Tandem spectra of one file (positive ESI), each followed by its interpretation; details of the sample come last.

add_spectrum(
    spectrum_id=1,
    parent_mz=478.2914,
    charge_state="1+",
    msms=[(226.085, 15, "C7H17NO5P+"), (236.139, 15), (244.095, 27, "C7H19NO6P+"), (245.101, 17), (263.233, 16), (311.679, 15), (317.679, 15), (325.190, 100), (325.695, 30), (331.189, 25), (337.272, 60, "C21H37O3+"), (338.273, 43), (370.698, 18), (403.194, 16), (417.212, 41), (418.211, 19, "C20H35O7P+•"), (447.235, 20), (447.737, 24)]
)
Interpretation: lysophosphatidylethanolamine; LPE 18:2; C23H44NO7P; [M+H]+. Elutes at 6.2 min.

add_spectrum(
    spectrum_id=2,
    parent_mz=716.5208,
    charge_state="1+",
    msms=[(282.276, 5), (573.499, 6, "C34H70O4P+"), (575.502, 100, "C37H67O4+"), (576.505, 29), (577.516, 37, "C37H69O4+"), (578.511, 7), (579.536, 5, "C37H71O4+"), (599.490, 5), (617.550, 4), (659.292, 9), (660.281, 5)]
)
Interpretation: [M+H]+ of PE 34:2, C39H74NO8P (rule-based lipid annotation). Elutes at 8.4 min.

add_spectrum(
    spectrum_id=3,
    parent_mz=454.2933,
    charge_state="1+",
    msms=[(203.024, 13), (203.149, 16), (209.083, 11), (217.066, 11), (226.868, 11), (238.942, 11), (257.230, 15), (282.354, 12), (283.285, 13), (294.242, 11, "C18H32NO2+"), (313.205, 19), (313.273, 100, "C19H37O3+"), (314.274, 19), (326.857, 15), (335.185, 15), (341.077, 15), (345.180, 17), (357.282, 13)]
)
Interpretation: Level 3: LPE 16:0 | C21H44NO7P | [M+H]+. Elutes at 6.5 min.

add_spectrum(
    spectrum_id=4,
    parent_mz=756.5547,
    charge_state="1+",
    msms=[(184.073, 100, "C5H15NO4P+"), (351.175, 4), (474.382, 5), (475.373, 7), (478.351, 5, "C28H48NO5+"), (496.366, 8), (498.382, 5), (575.493, 6), (617.560, 9), (619.558, 4), (734.592, 22), (735.597, 34), (736.595, 7), (737.606, 5), (752.579, 5), (752.614, 5), (753.590, 5), (756.555, 7, "C42H79NO8P+ (precursor)")]
)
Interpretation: PC 34:3, C42H78NO8P, [M+H]+; phosphatidylcholine by its class-specific fragments. Elutes at 8.1 min.

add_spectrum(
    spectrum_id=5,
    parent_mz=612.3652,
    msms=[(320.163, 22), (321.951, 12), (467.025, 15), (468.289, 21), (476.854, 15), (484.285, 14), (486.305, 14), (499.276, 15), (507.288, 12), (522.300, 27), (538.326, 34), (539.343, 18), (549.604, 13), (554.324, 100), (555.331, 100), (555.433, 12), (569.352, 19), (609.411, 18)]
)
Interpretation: Not annotated. Elutes at 6.3 min.

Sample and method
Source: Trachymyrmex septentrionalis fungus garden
Mass spectrometer: maXis
Sample: method: C18 reversed phase, ESI, maXis Q-TOF; material: fungus garden; extract: dichloromethane/methanol
Study: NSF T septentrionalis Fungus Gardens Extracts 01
